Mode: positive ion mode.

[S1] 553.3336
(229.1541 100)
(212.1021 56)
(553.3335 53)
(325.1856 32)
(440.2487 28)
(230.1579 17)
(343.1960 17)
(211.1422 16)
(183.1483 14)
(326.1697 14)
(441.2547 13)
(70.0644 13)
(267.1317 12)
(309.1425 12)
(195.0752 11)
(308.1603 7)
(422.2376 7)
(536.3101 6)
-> C26H45N6O7+; most likely C26H44N6O7 as [M+H]+. No structure assigned. Eluted at 164 s.
Peak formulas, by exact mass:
70.0644 C4H8N+
183.1483 C10H19N2O+
195.0752 C9H11N2O3+
211.1422 C11H19N2O2+
212.1021 C9H14N3O3+
229.1541 C11H21N2O3+
267.1317 C13H19N2O4+
309.1425 C15H21N2O5+
325.1856 C15H25N4O4+
326.1697 C15H24N3O5+
343.1960 C15H27N4O5+
422.2376 C20H32N5O5+
440.2487 C20H34N5O6+
553.3335 C26H45N6O7+ precursor

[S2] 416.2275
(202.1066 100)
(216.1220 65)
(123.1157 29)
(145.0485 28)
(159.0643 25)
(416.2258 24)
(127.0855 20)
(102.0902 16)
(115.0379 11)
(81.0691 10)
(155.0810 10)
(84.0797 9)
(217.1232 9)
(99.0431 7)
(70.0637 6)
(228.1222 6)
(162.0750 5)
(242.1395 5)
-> C20H34NO8+; most likely C20H33NO8 as [M+H]+. No structure assigned. Eluted at 157 s.
Peak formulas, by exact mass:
81.0691 C6H9+
84.0797 C5H10N+
99.0431 C5H7O2+
102.0902 C5H12NO+
115.0379 C5H7O3+
123.1157 C9H15+
145.0485 C6H9O4+
159.0643 C7H11O4+
162.0750 C6H12NO4+
202.1066 C9H16NO4+
216.1220 C10H18NO4+
228.1222 C11H18NO4+
416.2258 C20H34NO8+ precursor
Candidates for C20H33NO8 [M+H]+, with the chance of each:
COC(=O)CCC(=O)OC1CC(C)(C)N(CCOC(=O)CCC(=O)O)C(C)(C)C1 (in silico), p=0.21
something else, p=0.79

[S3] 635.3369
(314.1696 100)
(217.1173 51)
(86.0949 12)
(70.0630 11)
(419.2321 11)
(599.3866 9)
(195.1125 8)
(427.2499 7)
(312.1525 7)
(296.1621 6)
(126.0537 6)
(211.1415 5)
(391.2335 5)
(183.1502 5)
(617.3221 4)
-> C30H47N6O9+; most likely C30H46N6O9 as [M+H]+. No structure assigned. Eluted at 159 s.
Peak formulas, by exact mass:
126.0537 C6H8NO2+
195.1125 C10H15N2O2+
217.1173 C9H17N2O4+
296.1621 C19H22NO2+
314.1696 C14H24N3O5+
427.2499 C15H35N6O8+
Candidates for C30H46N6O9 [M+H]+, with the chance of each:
CC(C)CC(NC(=O)C1CCCN1C(=O)C1CCC(=O)N1)C(=O)N1CCCC1C(=O)N1CCCC1C(=O)NC(C(=O)O)C(C)O (in silico), p=0.13
CCC(C)C(NC(=O)C1CCCN1C(=O)C1CCC(=O)N1)C(=O)N1CCCC1C(=O)N1CCCC1C(=O)NC(C(=O)O)C(C)O (in silico), p=0.03
something else, p=0.84

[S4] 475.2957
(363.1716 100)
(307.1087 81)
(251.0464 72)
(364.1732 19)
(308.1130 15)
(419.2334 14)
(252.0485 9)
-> C28H44O4P+; most likely C28H43O4P as [M+H]+. No structure assigned. Class: Organic phosphoric acids and derivatives. Eluted at 563 s.
Peak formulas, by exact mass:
251.0464 C12H12O4P+
307.1087 C16H20O4P+
363.1716 C20H28O4P+
419.2334 C24H36O4P+
Candidates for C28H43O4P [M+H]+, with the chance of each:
bis(2,4-ditert-butylphenyl) hydrogen phosphate, CC(C)(C)c1ccc(OP(=O)(O)Oc2ccc(C(C)(C)C)cc2C(C)(C)C)c(C(C)(C)C)c1, p=0.30
bis(2,6-ditert-butylphenyl) hydrogen phosphate, CC(C)(C)c1cccc(C(C)(C)C)c1OP(=O)(O)Oc1c(C(C)(C)C)cccc1C(C)(C)C, p=0.07
CC(C)(C)CC(C)(C)c1ccc(OP(=O)(O)Oc2ccc(C(C)(C)CC(C)(C)C)cc2)cc1, p=0.04
bis(3,5-ditert-butylphenyl) hydrogen phosphate, CC(C)(C)c1cc(OP(=O)(O)Oc2cc(C(C)(C)C)cc(C(C)(C)C)c2)cc(C(C)(C)C)c1, p=0.03
something else, p=0.56

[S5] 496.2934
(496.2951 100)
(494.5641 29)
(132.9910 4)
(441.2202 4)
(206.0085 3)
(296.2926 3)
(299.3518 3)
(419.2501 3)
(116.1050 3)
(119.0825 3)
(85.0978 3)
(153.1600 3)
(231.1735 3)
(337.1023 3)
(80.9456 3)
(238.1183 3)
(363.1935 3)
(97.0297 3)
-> Not annotated. Eluted at 558 s.

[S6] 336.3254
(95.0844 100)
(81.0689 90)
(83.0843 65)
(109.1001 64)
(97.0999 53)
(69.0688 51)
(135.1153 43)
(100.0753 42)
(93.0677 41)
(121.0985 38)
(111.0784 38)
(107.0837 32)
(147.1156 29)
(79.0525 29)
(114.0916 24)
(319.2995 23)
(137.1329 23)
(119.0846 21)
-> C22H42NO+; most likely C22H41NO as [M+H]+. No structure assigned. Eluted at 576 s.
Peak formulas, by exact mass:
69.0688 C5H9+
81.0689 C6H9+
83.0843 C6H11+
95.0844 C7H11+
97.0999 C7H13+
100.0753 C5H10NO+
109.1001 C8H13+
114.0916 C6H12NO+
119.0846 C9H11+
135.1153 C10H15+
147.1156 C11H15+

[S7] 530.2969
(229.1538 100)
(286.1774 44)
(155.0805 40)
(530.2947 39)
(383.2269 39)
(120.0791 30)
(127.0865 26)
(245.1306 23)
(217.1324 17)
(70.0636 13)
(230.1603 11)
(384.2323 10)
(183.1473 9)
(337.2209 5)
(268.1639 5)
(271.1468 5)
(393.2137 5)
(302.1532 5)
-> C27H40N5O6+; most likely C27H39N5O6 as [M+H]+. No structure assigned. Class: Polypeptides. Eluted at 193 s.
Peak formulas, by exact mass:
120.0791 C8H10N+
127.0865 C6H11N2O+
155.0805 C7H11N2O2+
183.1473 C10H19N2O+
217.1324 C13H17N2O+
229.1538 C11H21N2O3+
230.1603 C9H20N5O2+
245.1306 C19H17+
268.1639 C13H22N3O3+
271.1468 C21H19+
337.2209 C17H29N4O3+
383.2269 C18H31N4O5+
530.2947 C27H40N5O6+ precursor
Candidates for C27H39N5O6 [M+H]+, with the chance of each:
CCC(C)C(NC(=O)C1CCCN1C(=O)CNC(=O)C1CCCN1C(=O)C(N)Cc1ccccc1)C(=O)O, p=0.30
CC(C)CC(NC(=O)C1CCCN1C(=O)CNC(=O)C1CCCN1C(=O)C(N)Cc1ccccc1)C(=O)O (in silico), p=0.07
something else, p=0.63

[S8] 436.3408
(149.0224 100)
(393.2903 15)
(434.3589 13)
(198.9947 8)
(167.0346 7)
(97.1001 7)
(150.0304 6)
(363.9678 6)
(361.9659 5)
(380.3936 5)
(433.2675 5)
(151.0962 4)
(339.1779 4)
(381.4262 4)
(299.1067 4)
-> Composition C26H46NO4+; not identified further. Class: Benzene and substituted derivatives. Eluted at 606 s.
Peak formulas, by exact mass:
97.1001 C7H13+
149.0224 C8H5O3+
151.0962 C6H15O4+
Candidates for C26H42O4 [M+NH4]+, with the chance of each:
Dinonyl phthalate, CCCCCCCCCOC(=O)c1ccccc1C(=O)OCCCCCCCCC, p=0.09
Octyl decyl phthalate, CCCCCCCCCCOC(=O)c1ccccc1C(=O)OCCCCCCCC, p=0.04
bis(2-ethylheptyl) benzene-1,2-dicarboxylate, CCCCCC(CC)COC(=O)c1ccccc1C(=O)OCC(CC)CCCCC, p=0.03
something else, p=0.84

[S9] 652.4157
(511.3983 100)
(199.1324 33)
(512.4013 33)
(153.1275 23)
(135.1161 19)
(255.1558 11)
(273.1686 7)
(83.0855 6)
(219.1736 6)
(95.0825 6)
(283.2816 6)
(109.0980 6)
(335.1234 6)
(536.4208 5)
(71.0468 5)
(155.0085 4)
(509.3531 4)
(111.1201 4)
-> Composition C32H63NO10P+; not identified further. Class: Glycerophospholipids. Eluted at 457 s.
Peak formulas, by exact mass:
83.0855 C6H11+
135.1161 C10H15+
153.1275 C10H17O+
155.0085 C3H8O5P+
199.1324 C11H19O3+
219.1736 C15H23O+
273.1686 C14H25O5+
335.1234 C14H24O7P+
511.3983 C30H55O6+

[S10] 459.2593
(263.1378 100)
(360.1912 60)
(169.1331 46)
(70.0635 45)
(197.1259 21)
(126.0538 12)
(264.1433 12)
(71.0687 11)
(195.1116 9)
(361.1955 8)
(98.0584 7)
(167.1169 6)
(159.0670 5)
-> C24H35N4O5+; most likely C24H34N4O5 as [M+H]+. No structure assigned. Class: Polypeptides. Eluted at 169 s.
Peak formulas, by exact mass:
126.0538 C6H8NO2+
167.1169 C9H15N2O+
169.1331 C9H17N2O+
195.1116 C10H15N2O2+
263.1378 C14H19N2O3+
Candidates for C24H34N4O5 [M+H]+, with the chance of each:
CC(C)C(N)C(=O)N1CCCC1C(=O)N1CCCC1C(=O)NC(Cc1ccccc1)C(=O)O (in silico), p=0.22
something else, p=0.78

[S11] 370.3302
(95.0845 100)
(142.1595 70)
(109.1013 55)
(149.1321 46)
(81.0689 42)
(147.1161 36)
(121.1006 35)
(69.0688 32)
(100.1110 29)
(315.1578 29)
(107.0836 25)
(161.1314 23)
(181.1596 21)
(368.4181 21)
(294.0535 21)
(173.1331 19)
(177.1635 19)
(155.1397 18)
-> Composition C22H44NO3+; not identified further. Eluted at 424 s.
Peak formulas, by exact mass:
69.0688 C5H9+
81.0689 C6H9+
95.0845 C7H11+
100.1110 C6H14N+
109.1013 C8H13+
121.1006 C9H13+
147.1161 C11H15+
149.1321 C11H17+
161.1314 C12H17+
177.1635 C13H21+

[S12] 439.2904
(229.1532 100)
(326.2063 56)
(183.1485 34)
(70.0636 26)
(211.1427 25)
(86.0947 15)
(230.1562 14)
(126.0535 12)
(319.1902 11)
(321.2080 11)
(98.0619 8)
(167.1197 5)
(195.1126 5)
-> C22H39N4O5+; most likely C22H38N4O5 as [M+H]+. No structure assigned. Class: Polypeptides. Eluted at 171 s.
Peak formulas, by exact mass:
126.0535 C6H8NO2+
183.1485 C10H19N2O+
195.1126 C10H15N2O2+
211.1427 C11H19N2O2+
229.1532 C11H21N2O3+
326.2063 C16H28N3O4+
Candidates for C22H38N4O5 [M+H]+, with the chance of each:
CC(C)CC(N)C(=O)N1CCCC1C(=O)N1CCCC1C(=O)NC(CC(C)C)C(=O)O, p=0.13
CCC(C)C(N)C(=O)N1CCCC1C(=O)N1CCCC1C(=O)NC(CC(C)C)C(=O)O (in silico), p=0.06
CCC(C)C(N)C(=O)N1CCCC1C(=O)N1CCCC1C(=O)NC(C(=O)O)C(C)CC (in silico), p=0.05
CCC(C)C(NC(=O)C1CCCN1C(=O)C1CCCN1C(=O)C(N)CC(C)C)C(=O)O (in silico), p=0.04
something else, p=0.72

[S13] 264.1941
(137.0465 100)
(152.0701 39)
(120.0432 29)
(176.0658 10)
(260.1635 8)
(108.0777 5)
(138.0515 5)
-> C16H26NO2+; most likely C16H25NO2 as [M+H]+. No structure assigned. Class: Benzene and substituted derivatives. Eluted at 469 s.
Peak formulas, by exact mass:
120.0432 C7H6NO+
137.0465 C7H7NO2+•
152.0701 C8H10NO2+
Candidates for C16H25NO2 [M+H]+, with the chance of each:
2-ethylhexyl 4-(methylamino)benzoate, CCCCC(CC)COC(=O)c1ccc(NC)cc1, p=0.30
octan-2-yl 4-(methylamino)benzoate, CCCCCCC(C)OC(=O)c1ccc(NC)cc1, p=0.08
something else, p=0.62

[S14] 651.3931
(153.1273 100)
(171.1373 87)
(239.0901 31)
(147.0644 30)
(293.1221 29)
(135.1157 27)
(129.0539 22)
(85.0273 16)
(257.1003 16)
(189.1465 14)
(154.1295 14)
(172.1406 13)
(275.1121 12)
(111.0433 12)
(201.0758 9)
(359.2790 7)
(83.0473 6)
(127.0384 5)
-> C32H59O13+; most likely C32H58O13 as [M+H]+. No structure assigned. Class: Fatty Acyls. Eluted at 403 s.
Peak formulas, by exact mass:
85.0273 C4H5O2+
111.0433 C6H7O2+
127.0384 C6H7O3+
129.0539 C6H9O3+
135.1157 C10H15+
147.0644 C6H11O4+
153.1273 C10H17O+
171.1373 C10H19O2+
189.1465 C10H21O3+
239.0901 C12H15O5+
257.1003 C12H17O6+
275.1121 C12H19O7+
293.1221 C12H21O8+
Candidates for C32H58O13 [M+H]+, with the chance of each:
Rha-Rha-C10-C10, CCCCCCCC(CC(=O)O)OC(=O)CC(CCCCCCC)OC1OC(C)C(O)C(O)C1OC1OC(C)C(O)C(O)C1O, p=0.49
CCCCCCCC(CC(=O)O)OC(=O)CC(CCCCCCC)OC1OC(C)C(O)C(OC2OC(C)C(O)C(O)C2O)C1O, p=0.08
something else, p=0.43

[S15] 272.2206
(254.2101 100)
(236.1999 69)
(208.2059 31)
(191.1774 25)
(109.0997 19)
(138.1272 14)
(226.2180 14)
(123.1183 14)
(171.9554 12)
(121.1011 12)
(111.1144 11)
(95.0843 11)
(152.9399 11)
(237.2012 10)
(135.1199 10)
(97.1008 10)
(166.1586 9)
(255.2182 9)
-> Composition C15H30NO3+; not identified further. Eluted at 316 s.
Peak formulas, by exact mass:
95.0843 C7H11+
97.1008 C7H13+
109.0997 C8H13+
121.1011 C9H13+
138.1272 C9H16N+
166.1586 C11H20N+
191.1774 C14H23+
236.1999 C15H26NO+
254.2101 C15H28NO2+

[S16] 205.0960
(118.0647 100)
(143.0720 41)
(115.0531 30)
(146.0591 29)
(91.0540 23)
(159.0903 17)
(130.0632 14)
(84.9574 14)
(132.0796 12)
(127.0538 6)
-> Tentative: Tryptophan (C11H12N2O2, [M+H]+), NC(Cc1c[nH]c2ccccc12)C(=O)O, or a close isomer. Class: Organoheterocyclic compounds > Indoles and derivatives. Eluted at 75 s.
Peak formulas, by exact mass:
91.0540 C7H7+
115.0531 C9H7+
118.0647 C8H8N+
132.0796 C9H10N+
143.0720 C10H9N+•
146.0591 C9H8NO+

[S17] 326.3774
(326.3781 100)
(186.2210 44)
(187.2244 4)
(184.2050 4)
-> [M]+ of C22H48N: Didecyl-dimethylammonium, CCCCCCCCCC[N+](C)(C)CCCCCCCCCC, or an isomer much like it. Class: Organonitrogen compounds. Eluted at 434 s.
Peak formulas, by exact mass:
184.2050 C12H26N+
186.2210 C12H28N+
326.3781 C22H48N+ precursor
Candidates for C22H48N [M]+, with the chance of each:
Didecyl-dimethylammonium, CCCCCCCCCC[N+](C)(C)CCCCCCCCCC, p=0.96
something else, p=0.04

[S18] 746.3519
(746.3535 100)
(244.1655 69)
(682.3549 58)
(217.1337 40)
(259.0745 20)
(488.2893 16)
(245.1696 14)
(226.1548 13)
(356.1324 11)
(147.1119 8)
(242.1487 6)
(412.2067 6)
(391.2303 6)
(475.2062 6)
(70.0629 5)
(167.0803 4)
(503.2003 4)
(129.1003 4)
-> C35H52N7O9S+; most likely C35H51N7O9S as [M+H]+. No structure assigned. Class: Polypeptides. Eluted at 149 s.
Peak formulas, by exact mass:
147.1119 C6H15N2O2+
167.0803 C8H11N2O2+
242.1487 C11H20N3O3+
503.2003 C25H31N2O9+
746.3535 C35H52N7O9S+ precursor
Candidates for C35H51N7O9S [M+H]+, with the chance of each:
CS(=O)CCC(NC(=O)C1CCC(=O)N1)C(=O)N1CCCC1C(=O)NC(Cc1ccccc1)C(=O)N1CCCC1C(=O)NC(CCCCN)C(=O)O (in silico), p=0.20
something else, p=0.80

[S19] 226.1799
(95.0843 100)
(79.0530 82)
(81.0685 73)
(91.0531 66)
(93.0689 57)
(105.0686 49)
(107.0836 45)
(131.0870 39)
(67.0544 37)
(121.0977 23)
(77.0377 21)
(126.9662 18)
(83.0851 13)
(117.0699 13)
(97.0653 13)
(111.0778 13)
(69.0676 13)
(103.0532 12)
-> Composition C13H24NO2+; not identified further. Eluted at 551 s.
Peak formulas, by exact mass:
67.0544 C5H7+
77.0377 C6H5+
79.0530 C6H7+
81.0685 C6H9+
83.0851 C6H11+
91.0531 C7H7+
93.0689 C7H9+
95.0843 C7H11+
103.0532 C8H7+
105.0686 C8H9+
117.0699 C9H9+

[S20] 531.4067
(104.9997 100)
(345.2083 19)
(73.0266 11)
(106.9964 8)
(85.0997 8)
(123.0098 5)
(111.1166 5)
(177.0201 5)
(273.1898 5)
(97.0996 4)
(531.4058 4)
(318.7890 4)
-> C30H59O5S+; most likely C30H58O5S as [M+H]+. No structure assigned. Class: Carboxylic acids and derivatives. Eluted at 670 s.
Peak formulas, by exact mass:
85.0997 C6H13+
97.0996 C7H13+
104.9997 C3H5O2S+
106.9964 C2H3O5+
111.1166 C8H15+
123.0098 C3H7O3S+
177.0201 C6H9O4S+
345.2083 C18H33O4S+
531.4058 C30H59O5S+ precursor
Candidates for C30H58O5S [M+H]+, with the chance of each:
Didodecyl 3,3'-sulphinylbispropionate, CCCCCCCCCCCCOC(=O)CC[S+]([O-])CCC(=O)OCCCCCCCCCCCC, p=0.44
CCCCCCCCCCCCOC(=O)CCSCCC(=O)OCCCCCCC(O)CCCCC, p=0.04
CCCCCCCCCCCCOC(=O)CCSCC(O)C(=O)OCCCCCCCCCCCC, p=0.03
CCCCCCCCCCCCOC(=O)CCSCCC(=O)OCCCCCCCCCCCCO (in silico), p=0.03
something else, p=0.46

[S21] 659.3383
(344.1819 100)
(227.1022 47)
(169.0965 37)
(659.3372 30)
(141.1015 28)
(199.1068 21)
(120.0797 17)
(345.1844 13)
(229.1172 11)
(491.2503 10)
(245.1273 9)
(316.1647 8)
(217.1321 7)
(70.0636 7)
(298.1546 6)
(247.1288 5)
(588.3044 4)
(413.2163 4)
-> C32H47N6O9+; most likely C32H46N6O9 as [M+H]+. No structure assigned. Class: Carboxylic acids and derivatives. Eluted at 186 s.
Peak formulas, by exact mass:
120.0797 C8H10N+
141.1015 C7H13N2O+
169.0965 C8H13N2O2+
199.1068 C9H15N2O3+
217.1321 C13H17N2O+
229.1172 C10H17N2O4+
245.1273 C14H17N2O2+
247.1288 C11H15N6O+
316.1647 C17H22N3O3+
491.2503 C29H35N2O5+
659.3372 C32H47N6O9+ precursor
Candidates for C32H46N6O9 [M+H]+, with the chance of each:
CC(N)C(=O)N1CCCC1C(=O)NC(Cc1ccccc1)C(=O)N1CCCC1C(=O)NC(CCC(=O)O)C(=O)NC(C(=O)O)C(C)C (in silico), p=0.23
something else, p=0.77

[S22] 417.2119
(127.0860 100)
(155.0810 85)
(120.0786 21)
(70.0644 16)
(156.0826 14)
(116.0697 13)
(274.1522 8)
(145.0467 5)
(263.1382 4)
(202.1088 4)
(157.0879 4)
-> C21H29N4O5+; most likely C21H28N4O5 as [M+H]+. No structure assigned. Class: Polypeptides. Eluted at 161 s.
Peak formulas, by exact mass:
70.0644 C4H8N+
116.0697 C5H10NO2+
127.0860 C6H11N2O+
155.0810 C7H11N2O2+
263.1382 C14H19N2O3+
274.1522 C15H20N3O2+
Candidates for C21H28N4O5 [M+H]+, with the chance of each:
NCC(=O)N1CCCC1C(=O)NC(Cc1ccccc1)C(=O)N1CCCC1C(=O)O (in silico), p=0.21
something else, p=0.79

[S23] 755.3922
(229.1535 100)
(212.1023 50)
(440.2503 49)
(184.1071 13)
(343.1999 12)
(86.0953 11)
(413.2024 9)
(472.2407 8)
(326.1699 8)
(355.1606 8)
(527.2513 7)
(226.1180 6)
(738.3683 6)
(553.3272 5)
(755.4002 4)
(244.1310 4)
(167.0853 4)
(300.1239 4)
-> C33H55N8O12+; most likely C33H54N8O12 as [M+H]+. No structure assigned. Eluted at 176 s.
Peak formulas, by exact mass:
86.0953 C5H12N+
167.0853 C13H11+
184.1071 C8H14N3O2+
212.1023 C9H14N3O3+
226.1180 C10H16N3O3+
229.1535 C11H21N2O3+
244.1310 C15H18NO2+
343.1999 C20H27N2O3+
472.2407 C25H34N3O6+
553.3272 C21H45N8O9+

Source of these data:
Acquired on: impact
Preparation in this study: Cultures extracted with 1:1 ethyl acetate/methanol, dried, resuspended in methanol with glycocholic acid, diluted 10-fold. Bruker Maxis II qTOF, Agilent UPLC, Kinetex C18, 9 min water-acetonitrile gradient with 0.1% formic acid, positive mode data-dependent MS/MS.
Run type: medium control
Medium: SCFM1
Time: 72 h
Dataset: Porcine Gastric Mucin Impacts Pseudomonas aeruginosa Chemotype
Tags: mucin, porcine gastric mucin, artificial sputum medium, ASM
